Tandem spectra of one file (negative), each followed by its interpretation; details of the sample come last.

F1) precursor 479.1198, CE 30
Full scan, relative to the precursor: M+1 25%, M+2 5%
moz 66.046, intensity 3; moz 67.019, intensity 3; moz 67.961, intensity 19; moz 125.024, intensity 4, ion C6H5O3-; moz 137.024, intensity 17, ion C7H5O3-; moz 138.032, intensity 8; moz 149.024, intensity 66, ion C8H5O3-; moz 153.019, intensity 9, ion C7H5O4-; moz 153.056, intensity 7, ion C8H9O3-; moz 164.011, intensity 8; moz 165.019, intensity 39, ion C8H5O4-; moz 166.026, intensity 4; moz 167.035, intensity 5, ion C8H7O4-; moz 192.006, intensity 13; moz 193.014, intensity 10, ion C9H5O5-; moz 240.163, intensity 3; moz 241.965, intensity 4; moz 261.077, intensity 9, ion C14H13O5-; moz 293.181, intensity 4; moz 299.020, intensity 29; moz 299.077, intensity 10, ion C13H15O8-; moz 303.088, intensity 3; moz 314.044, intensity 37, ion C16H10O7-•; moz 325.057, intensity 30, ion C14H13O9-; moz 329.028, intensity 7; moz 329.067, intensity 100, ion C17H13O7-; moz 330.068, intensity 4; moz 346.070, intensity 13, ion C17H14O8-•; moz 347.078, intensity 38, ion C17H15O8-; moz 348.083, intensity 4; moz 430.323, intensity 3; moz 441.865, intensity 3; moz 464.669, intensity 3; moz 479.118, intensity 56, ion precursor
Annotation: Ion C22H23O12-, likely [M-H]- of C22H24O12; structure open. It comes off at 6.7 min.

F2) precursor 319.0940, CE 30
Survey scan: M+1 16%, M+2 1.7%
moz 57.034, intensity 3; moz 71.014, intensity 26, ion C3H3O2-; moz 85.030, intensity 3; moz 96.993, intensity 10, ion C4HO3-; moz 98.025, intensity 3; moz 114.020, intensity 4, ion C4H4NO3-; moz 115.004, intensity 2; moz 128.051, intensity 2; moz 129.019, intensity 100, ion C5H5O4-; moz 130.023, intensity 1; moz 132.045, intensity 6, ion C8H6NO-; moz 138.057, intensity 1; moz 144.045, intensity 13, ion C9H6NO-; moz 146.046, intensity 4, ion C5H8NO4-; moz 146.061, intensity 17, ion C9H8NO-; moz 153.019, intensity 2; moz 162.057, intensity 2; moz 170.049, intensity 2; moz 171.056, intensity 6, ion C10H7N2O-; moz 172.041, intensity 5, ion C10H6NO2-; moz 189.067, intensity 89, ion C10H9N2O2-; moz 190.070, intensity 4; moz 199.088, intensity 5, ion C12H11N2O-; moz 243.077, intensity 5, ion C13H11N2O3-; moz 287.067, intensity 19, ion C14H11N2O5-; moz 288.070, intensity 2; moz 319.094, intensity 15, ion precursor
Annotation: Composition C15H15N2O6-; not identified further. Likely class: Carboxylic acids and derivatives. It comes off at 6.7 min.

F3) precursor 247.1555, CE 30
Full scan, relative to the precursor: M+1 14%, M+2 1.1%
moz 59.014, intensity 2, ion C2H3O2-; moz 73.029, intensity 2, ion C3H5O2-; moz 75.009, intensity 3, ion C2H3O3-; moz 79.942, intensity 1; moz 96.960, intensity 4; moz 171.102, intensity 3, ion C9H15O3-; moz 173.081, intensity 2, ion C8H13O4-; moz 198.239, intensity 2; moz 201.113, intensity 4, ion C10H17O4-; moz 214.966, intensity 3; moz 215.129, intensity 6, ion C11H19O4-; moz 227.129, intensity 4; moz 229.145, intensity 11, ion C12H21O4-; moz 247.155, intensity 100, ion precursor
Annotation: Ion C12H23O5-, likely [M-H]- of C12H24O5; structure open. It comes off at 6.7 min.
Structure candidates for C12H24O5 [M-H]-, most likely first: O=C(O)CCCCCCCC(O)C(O)CCO (in silico), p=0.12; CC(O)C(O)C(O)CCCCCCCC(=O)O (in silico), p=0.06; not listed, p=0.82

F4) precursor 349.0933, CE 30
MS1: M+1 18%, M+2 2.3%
moz 52.926, intensity 3; moz 57.035, intensity 7, ion C3H5O-; moz 81.035, intensity 3; moz 97.029, intensity 3; moz 109.029, intensity 11, ion C6H5O2-; moz 125.024, intensity 100, ion C6H5O3-; moz 137.024, intensity 95, ion C7H5O3-; moz 138.033, intensity 9; moz 139.040, intensity 5, ion C7H7O3-; moz 151.041, intensity 7, ion C8H7O3-; moz 153.056, intensity 7, ion C8H9O3-; moz 164.012, intensity 37; moz 165.019, intensity 19, ion C8H5O4-; moz 167.035, intensity 9, ion C8H7O4-; moz 178.027, intensity 10, ion C9H6O4-•; moz 193.051, intensity 12, ion C10H9O4-; moz 195.030, intensity 37, ion C9H7O5-; moz 196.036, intensity 4; moz 240.043, intensity 4; moz 284.033, intensity 7; moz 299.057, intensity 36, ion C16H11O6-; moz 331.052, intensity 2; moz 331.083, intensity 86, ion C17H15O7-; moz 332.087, intensity 4; moz 349.093, intensity 60, ion precursor
Annotation: Ion C17H17O8-, likely [M-H]- of C17H18O8; structure open. Likely class: Flavonoids. It comes off at 6.7 min.
Structure candidates for C17H18O8 [M-H]-, most likely first: COc1cc(OC)c2c(c1)OC(c1cc(O)c(O)c(O)c1)C(O)C2O, p=0.06; COc1cc(C2(O)Oc3cc(O)cc(O)c3CC2O)cc(OC)c1O (in silico), p=0.05; not listed, p=0.89

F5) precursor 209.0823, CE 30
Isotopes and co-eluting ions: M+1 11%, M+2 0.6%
moz 59.014, intensity 36, ion C2H3O2-; moz 61.988, intensity 2; moz 91.055, intensity 6, ion C7H7-; moz 110.029, intensity 2; moz 121.029, intensity 63, ion C7H5O2-; moz 131.050, intensity 9, ion C9H7O-; moz 147.081, intensity 4; moz 149.061, intensity 100, ion C9H9O2-; moz 165.056, intensity 5, ion C9H9O3-; moz 167.919, intensity 3; moz 209.082, intensity 37, ion precursor
Annotation: Composition C11H13O4-; not identified further. It comes off at 6.7 min.

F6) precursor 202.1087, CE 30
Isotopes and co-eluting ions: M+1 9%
moz 59.014, intensity 7, ion C2H3O2-; moz 67.952, intensity 2; moz 69.966, intensity 3; moz 72.071, intensity 3; moz 114.092, intensity 6, ion C6H12NO-; moz 116.928, intensity 3; moz 116.940, intensity 6; moz 121.940, intensity 3; moz 130.087, intensity 15, ion C6H12NO2-; moz 157.942, intensity 4; moz 158.118, intensity 19, ion C8H16NO2-; moz 163.064, intensity 3; moz 202.109, intensity 100, ion precursor
Annotation: Ion C9H16NO4-, likely [M-H]- of C9H17NO4; structure open. It comes off at 6.8 min.
Structure candidates for C9H17NO4 [M-H]-, most likely first: N-Lactoyl-leucine (N-Lac-Leu), CC(C)CC(NC(=O)C(C)O)C(=O)O, p=0.16; not listed, p=0.84

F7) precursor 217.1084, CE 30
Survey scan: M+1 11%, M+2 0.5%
moz 59.014, intensity 20, ion C2H3O2-; moz 73.029, intensity 4, ion C3H5O2-; moz 80.935, intensity 2; moz 124.891, intensity 7; moz 143.071, intensity 14, ion C7H11O3-; moz 155.108, intensity 36, ion C9H15O2-; moz 157.087, intensity 100, ion C8H13O3-; moz 188.895, intensity 8; moz 199.098, intensity 12, ion C10H15O4-; moz 217.108, intensity 68, ion precursor
Annotation: Composition C10H17O5-; not identified further. It comes off at 6.8 min.

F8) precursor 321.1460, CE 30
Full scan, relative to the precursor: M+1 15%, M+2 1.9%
moz 59.014, intensity 1; moz 86.997, intensity 1; moz 95.079, intensity 1; moz 112.041, intensity 3; moz 122.061, intensity 5, ion C7H8NO-; moz 124.040, intensity 2; moz 124.077, intensity 5, ion C7H10NO-; moz 134.061, intensity 4; moz 136.054, intensity 2; moz 136.077, intensity 100, ion C8H10NO-; moz 137.061, intensity 13, ion C8H9O2-; moz 137.080, intensity 3; moz 138.056, intensity 15, ion C7H8NO2-; moz 138.092, intensity 8, ion C8H12NO-; moz 140.072, intensity 1; moz 184.062, intensity 5, ion C8H10NO4-; moz 240.938, intensity 1; moz 259.145, intensity 40, ion C15H19N2O2-; moz 260.151, intensity 1; moz 277.155, intensity 2; moz 303.135, intensity 4; moz 321.147, intensity 3, ion precursor
Annotation: Ion C16H21N2O5-, likely [M-H]- of C16H22N2O5; structure open. It comes off at 6.8 min.

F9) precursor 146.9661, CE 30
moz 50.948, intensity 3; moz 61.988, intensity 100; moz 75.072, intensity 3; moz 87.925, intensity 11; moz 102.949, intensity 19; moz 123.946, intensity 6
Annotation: Unassigned. It comes off at 6.8 min.

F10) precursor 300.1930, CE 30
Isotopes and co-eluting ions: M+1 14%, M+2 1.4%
moz 73.041, intensity 9, ion C2H5N2O-; moz 130.087, intensity 77, ion C6H12NO2-; moz 139.087, intensity 3; moz 141.103, intensity 5, ion C7H13N2O-; moz 169.098, intensity 18, ion C8H13N2O2-; moz 182.154, intensity 2; moz 199.182, intensity 25, ion C11H23N2O-; moz 231.933, intensity 1; moz 243.172, intensity 3, ion C12H23N2O3-; moz 256.203, intensity 15, ion C13H26N3O2-; moz 300.193, intensity 100, ion precursor
Annotation: Composition C14H26N3O4-; not identified further. It comes off at 6.8 min.

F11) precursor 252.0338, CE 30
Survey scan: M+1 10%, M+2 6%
moz 59.014, intensity 12, ion C2H3O2-; moz 61.988, intensity 3; moz 96.960, intensity 2; moz 166.033, intensity 12, ion C8H8NOS-; moz 180.012, intensity 59, ion C8H6NO2S-; moz 192.012, intensity 2; moz 208.043, intensity 5, ion C10H10NO2S-; moz 252.033, intensity 100, ion precursor
Annotation: Ion C11H10NO4S-, likely [M-H]- of C11H11NO4S; structure open. It comes off at 6.9 min.
Structure candidates for C11H11NO4S [M-H]-, most likely first: Deferitrin, CC1(C(=O)O)CSC(c2ccc(O)cc2O)=N1, p=0.21; not listed, p=0.79

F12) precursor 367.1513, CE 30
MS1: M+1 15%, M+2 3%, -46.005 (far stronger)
moz 61.988, intensity 67; moz 65.069, intensity 33; moz 69.984, intensity 35; moz 93.034, intensity 66, ion C6H5O-; moz 136.077, intensity 100, ion C8H10NO-; moz 173.046, intensity 88, ion C7H9O5-; moz 185.922, intensity 44; moz 191.056, intensity 62, ion C7H11O6-; moz 259.145, intensity 82, ion C15H19N2O2-
Annotation: Composition C17H23N2O7-; not identified further. Another ion of the same compound would help confirm this. It comes off at 6.9 min.

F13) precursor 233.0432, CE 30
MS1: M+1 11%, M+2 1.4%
moz 59.080, intensity 3; moz 69.032, intensity 5, ion C2H6NaO-; moz 119.050, intensity 18, ion C8H7O-; moz 121.066, intensity 13, ion C8H9O-; moz 147.045, intensity 23, ion C9H7O2-; moz 165.056, intensity 100, ion C9H9O3-; moz 166.059, intensity 4; moz 187.037, intensity 52, ion C9H8NaO3-; moz 220.910, intensity 2
Annotation: Composition C10H10NaO5-; not identified further. Another ion of the same compound would help confirm this. It comes off at 6.9 min.

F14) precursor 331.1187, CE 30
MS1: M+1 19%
moz 58.041, intensity 3; moz 64.891, intensity 2; moz 81.002, intensity 2; moz 119.050, intensity 25, ion C8H7O-; moz 121.066, intensity 18, ion C8H9O-; moz 123.036, intensity 3; moz 147.046, intensity 5, ion C9H7O2-; moz 165.056, intensity 100, ion C9H9O3-; moz 181.088, intensity 3; moz 278.753, intensity 3; moz 331.118, intensity 19, ion precursor
Annotation: Composition C18H19O6-; not identified further. It comes off at 6.9 min.

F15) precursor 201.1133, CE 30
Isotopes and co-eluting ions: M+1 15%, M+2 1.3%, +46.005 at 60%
moz 67.941, intensity 14; moz 72.993, intensity 15, ion C2HO3-; moz 73.930, intensity 2; moz 76.920, intensity 2; moz 102.021, intensity 2; moz 125.097, intensity 3, ion C8H13O-; moz 144.944, intensity 4; moz 155.108, intensity 10, ion C9H15O2-; moz 172.937, intensity 2; moz 183.103, intensity 36, ion C10H15O3-; moz 201.113, intensity 100, ion precursor
Annotation: Composition C10H17O4-; not identified further. It comes off at 6.9 min.

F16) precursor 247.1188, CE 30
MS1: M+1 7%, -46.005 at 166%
moz 72.993, intensity 7, ion C2HO3-; moz 75.009, intensity 69, ion C2H3O3-; moz 96.960, intensity 4; moz 120.074, intensity 3; moz 171.103, intensity 31, ion C9H15O3-; moz 185.117, intensity 6, ion C10H17O3-; moz 247.118, intensity 100, ion precursor
Annotation: Composition C11H19O6-; not identified further. It comes off at 7.0 min.

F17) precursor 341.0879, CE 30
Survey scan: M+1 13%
moz 59.014, intensity 2; moz 71.014, intensity 21, ion C3H3O2-; moz 115.004, intensity 12, ion C4H3O4-; moz 151.040, intensity 10, ion C8H7O3-; moz 165.056, intensity 3; moz 166.063, intensity 9; moz 225.077, intensity 100, ion C11H13O5-; moz 226.081, intensity 4; moz 297.955, intensity 2
Annotation: Ion C15H17O9-, likely [M-H]- of C15H18O9; structure open. It comes off at 7.0 min.
Structure candidates for C15H18O9 [M-H]-, most likely first: COc1cc(CCC(=O)OC(CC(=O)O)C(=O)O)cc(OC)c1O (in silico), p=0.21; not listed, p=0.79

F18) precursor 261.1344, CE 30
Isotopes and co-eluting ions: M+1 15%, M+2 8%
moz 57.941, intensity 3; moz 59.014, intensity 14, ion C2H3O2-; moz 96.960, intensity 9; moz 129.016, intensity 3; moz 131.825, intensity 3; moz 155.108, intensity 3; moz 181.124, intensity 7, ion C11H17O2-; moz 199.134, intensity 10, ion C11H19O3-; moz 201.113, intensity 100, ion C10H17O4-; moz 207.103, intensity 6, ion C12H15O3-; moz 217.144, intensity 6, ion C11H21O4-; moz 225.113, intensity 27, ion C12H17O4-; moz 243.124, intensity 27, ion C12H19O5-; moz 261.134, intensity 86, ion precursor
Annotation: Composition C12H21O6-; not identified further. It comes off at 7.0 min.

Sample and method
Mass spectrometer: Thermo Scientific Q Exactive Plus
